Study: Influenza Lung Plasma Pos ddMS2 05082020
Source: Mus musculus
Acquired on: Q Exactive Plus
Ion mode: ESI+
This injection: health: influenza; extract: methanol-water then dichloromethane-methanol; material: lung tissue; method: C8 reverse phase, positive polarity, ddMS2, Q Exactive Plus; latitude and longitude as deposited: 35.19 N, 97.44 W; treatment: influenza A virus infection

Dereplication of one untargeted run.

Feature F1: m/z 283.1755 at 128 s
283.1756 / 13 (C12H27O7+ precursor)
239.1496 / 3 (C10H23O6+)
195.1234 / 2 (C8H19O5+ (*OCCOCCOCCOCCO))
177.1126 / 11 (C8H17O4+ (*CCOCCOCCOCCO))
133.0863 / 43 (C6H13O3+ (*CCOCCOCCO))
89.0604 / 100 (C4H9O2+ (*CCOCCO))
87.0447 / 2 (C4H7O2+)
Result: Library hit: Hexaethylene glycol; C12H26O7; [M+H]+; C(COCCOCCOCCO)OCCOCCO. Compound class: Organic oxygen compounds > Organooxygen compounds.

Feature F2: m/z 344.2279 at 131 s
327.2015 / 73 (C14H31O8+)
283.1751 / 4
239.1492 / 5 (C10H23O6+ (*OCCOCCOCCOCCOCCO))
221.1389 / 4
177.1125 / 19 (C8H17O4+ (*CCOCCOCCOCCO))
133.0863 / 64 (C6H13O3+ (*CCOCCOCCO))
89.0603 / 100 (C4H9O2+ (*CCOCCO))
87.0448 / 3
86.0970 / 4
84.0816 / 2
70.0659 / 4
Result: heptaethylene glycol, OCCOCCOCCOCCOCCOCCOCCO; C14H30O8, [M+NH4]+. No standard was run.
Candidates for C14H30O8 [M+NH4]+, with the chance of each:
- heptaethylene glycol, OCCOCCOCCOCCOCCOCCOCCO, p=0.95
- other, p=0.05

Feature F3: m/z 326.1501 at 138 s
326.1510 / 39 (C18H20N3O3+ precursor)
309.1234 / 18
308.1399 / 8 (C18H18N3O2+)
294.1242 / 32 (C17H16N3O2+)
281.1287 / 17 (C17H17N2O2+)
277.0976 / 16 (C17H13N2O2+)
276.1137 / 14 (C17H14N3O+)
267.1134 / 12 (C16H15N2O2+)
266.1295 / 9 (C16H16N3O+)
251.1180 / 9 (C16H15N2O+)
249.1026 / 7 (C16H13N2O+)
235.0955 / 17 (C11H13N3O3+•)
218.0928 / 12 (C11H12N3O2+)
204.0773 / 100 (C10H10N3O2+)
203.0685 / 5
186.0664 / 7 (C10H8N3O+)
177.0663 / 10 (C9H9N2O2+)
176.0822 / 14 (C9H10N3O+)
164.0711 / 9 (C9H10NO2+)
149.0474 / 5
137.0601 / 14 (C8H9O2+)
134.0605 / 11 (C8H8NO+)
133.0526 / 6
132.0447 / 5 (C8H6NO+)
130.0656 / 10 (C9H8N+)
122.0606 / 5 (C7H8NO+)
120.0448 / 7 (C7H6NO+)
91.0549 / 100 (C7H7+)
Result: Ion C18H20N3O3+, likely [M+H]+ of C18H19N3O3; structure open.

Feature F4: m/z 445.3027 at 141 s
445.3026 / 2 (C21H41N4O6+ precursor)
427.2917 / 9 (C21H39N4O5+)
314.2078 / 14 (C15H28N3O4+)
245.1864 / 6 (C12H25N2O3+)
243.1347 / 2
233.1499 / 68 (C10H21N2O4+)
215.1392 / 6 (C10H19N2O3+)
213.1600 / 22 (C11H21N2O2+)
201.1239 / 7 (C9H17N2O3+)
197.1292 / 2
187.1445 / 6 (C9H19N2O2+)
185.1653 / 34 (C10H21N2O+)
173.1289 / 10 (C8H17N2O2+)
132.1023 / 11 (C6H14NO2+)
128.1075 / 2
101.0713 / 3
86.0971 / 100 (C5H12N+)
84.0450 / 3
74.0608 / 43 (C3H8NO+)
72.0815 / 49 (C4H10N+)
58.0660 / 3
56.0503 / 6 (C3H6N+)
55.0550 / 3
Result: Ion C21H41N4O6+, likely [M+H]+ of C21H40N4O6; structure open.

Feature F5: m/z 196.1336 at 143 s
196.1336 / 11 (C11H18NO2+ precursor)
154.1228 / 100 (C9H16NO+)
137.0963 / 55 (C9H13O+)
136.1124 / 12 (C9H14N+)
119.0859 / 3
109.1016 / 19 (C8H13+)
109.0653 / 54 (C7H9O+)
95.0861 / 2
91.0548 / 2
81.0706 / 2
69.0706 / 3
67.0550 / 4
60.0452 / 7 (C2H6NO+)
Result: Ion formula C11H18NO2+; adduct and structure open.

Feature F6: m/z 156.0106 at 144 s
156.0116 / 8 (C6H6NO2S+ precursor)
110.0605 / 31
108.0449 / 100 (C6H6NO+)
96.0450 / 3
92.0501 / 74 (C6H6N+)
80.0502 / 7 (C5H6N+)
79.0186 / 4
78.0345 / 3
68.0502 / 22 (C4H6N+)
65.0394 / 48 (C5H5+)
Result: Ion formula C6H6NO2S+; adduct and structure open. Likely class: Benzene and substituted derivatives.

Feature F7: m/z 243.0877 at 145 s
243.0880 / 100 (C12H11N4O2+ precursor)
218.0924 / 1
216.0772 / 25 (C11H10N3O2+)
200.0825 / 5 (C11H10N3O+)
198.0667 / 14 (C11H8N3O+)
190.0984 / 1
172.0873 / 33 (C10H10N3+)
170.0717 / 4 (C10H8N3+)
169.0613 / 1
157.0636 / 1
145.0763 / 4 (C9H9N2+)
130.0654 / 1 (C9H8N+)
118.0657 / 1 (C8H8N+)
81.0708 / 1
Result: [M+H]+ of lumichrome (C12H10N4O2); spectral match. c1c(C)c(C)cc2nc3[nH]c(=O)[nH]c(=O)c3nc12 Regioisomers cannot be ruled out by MS2.

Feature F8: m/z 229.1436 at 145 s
229.1435 / 64 (C12H21O4+ precursor)
212.1650 / 4
173.1176 / 30 (C9H17O3+)
155.1069 / 15 (C9H15O2+)
137.0965 / 5 (C9H13O+)
119.0860 / 6 (C9H11+)
111.0808 / 4 (C7H11O+)
109.1017 / 94 (C8H13+)
103.0396 / 3
95.0861 / 6 (C7H11+)
93.0705 / 4 (C7H9+)
91.0548 / 6 (C7H7+)
85.0655 / 3
83.0862 / 8 (C6H11+)
81.0706 / 14 (C6H9+)
71.0499 / 4
69.0706 / 3
67.0550 / 100 (C5H7+)
59.0500 / 6 (C3H7O+)
57.0344 / 19 (C3H5O+)
55.0551 / 9 (C4H7+)
Result: Ion C12H21O4+, likely [M+H]+ of C12H20O4; structure open.

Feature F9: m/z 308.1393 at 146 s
308.1394 / 100 (C18H18N3O2+ precursor)
291.1129 / 8 (C18H15N2O2+)
248.1072 / 6 (C17H14NO+)
214.0977 / 88 (C12H12N3O+)
197.0712 / 3
187.0868 / 2
186.1029 / 10 (C11H12N3+)
169.0762 / 14 (C11H9N2+)
156.0446 / 3
145.0762 / 5 (C9H9N2+)
144.0810 / 5 (C10H10N+)
142.0654 / 3
134.0603 / 5 (C8H8NO+)
130.0654 / 14 (C9H8N+)
119.0494 / 3
118.0655 / 14 (C8H8N+)
107.0496 / 7 (C7H7O+)
97.0402 / 20 (C4H5N2O+)
91.0548 / 16 (C7H7+)
69.0455 / 6 (C3H5N2+)
Result: Ion formula C18H18N3O2+; adduct and structure open.

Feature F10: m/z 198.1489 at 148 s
198.1492 / 100 (C11H20NO2+ precursor)
180.1387 / 10 (C11H18NO+)
170.1542 / 15 (C10H20NO+)
163.1119 / 7 (C11H15O+)
153.1276 / 25 (C10H17O+)
152.1436 / 46 (C10H18N+)
135.1171 / 58 (C10H15+)
121.1016 / 6 (C9H13+)
114.0918 / 8 (C6H12NO+)
111.1172 / 11 (C8H15+)
111.0808 / 8 (C7H11O+)
109.1016 / 9 (C8H13+)
107.0860 / 24 (C8H11+)
100.0762 / 12 (C5H10NO+)
97.0653 / 21 (C6H9O+)
95.0861 / 13 (C7H11+)
93.0705 / 27 (C7H9+)
91.0548 / 9 (C7H7+)
86.0607 / 8 (C4H8NO+)
83.0862 / 11 (C6H11+)
83.0498 / 5 (C5H7O+)
81.0705 / 15 (C6H9+)
79.0549 / 17 (C6H7+)
72.0815 / 5 (C4H10N+)
69.0706 / 72 (C5H9+)
67.0550 / 19 (C5H7+)
57.0707 / 10 (C4H9+)
55.0551 / 10 (C4H7+)
Result: Ion formula C11H20NO2+; adduct and structure open.

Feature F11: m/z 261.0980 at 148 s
261.0987 / 28 (C12H13N4O3+ precursor)
215.1055 / 3
214.0978 / 2
194.0117 / 4
170.9954 / 3
152.9849 / 2
148.0760 / 9 (C9H10NO+ (*CC(=O)NCc1ccccc1))
147.0681 / 4 (C7H7N4+)
119.0734 / 3
118.0656 / 7 (C8H8N+)
107.0497 / 17 (C7H7O+)
106.0658 / 2 (C7H8N+ (*NCc1ccccc1))
95.0498 / 5 (C6H7O+)
91.0549 / 100 (C7H7+ benzyl/tropylium)
79.0549 / 4 (C6H7+ (*c1ccccc1))
69.0455 / 4 (C3H5N2+)
54.0347 / 4 (C3H4N+)
Result: Benznidazole, C12H12N4O3, [M+H]+, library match (level 2). SMILES O=C(Cn1ccnc1[N+](=O)[O-])NCc1ccccc1

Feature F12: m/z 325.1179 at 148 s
325.1184 / 21 (C18H17N2O4+ precursor)
308.0917 / 3
307.1079 / 5 (C18H15N2O3+)
297.1234 / 3
219.0768 / 51 (C11H11N2O3+)
207.0771 / 4
203.0819 / 3
191.0820 / 7 (C10H11N2O2+)
163.0869 / 19 (C9H11N2O+)
162.0551 / 6 (C9H8NO2+)
146.0604 / 6 (C9H8NO+)
141.0297 / 30 (C5H5N2O3+)
134.0604 / 100 (C8H8NO+)
120.0812 / 5 (C8H10N+)
119.0496 / 2
118.0656 / 59 (C8H8N+)
113.0350 / 10 (C4H5N2O2+)
107.0497 / 77 (C7H7O+)
106.0657 / 9 (C7H8N+)
91.0548 / 30 (C7H7+)
79.0549 / 3
Result: Ion C18H17N2O4+, likely [M+H]+ of C18H16N2O4; structure open.
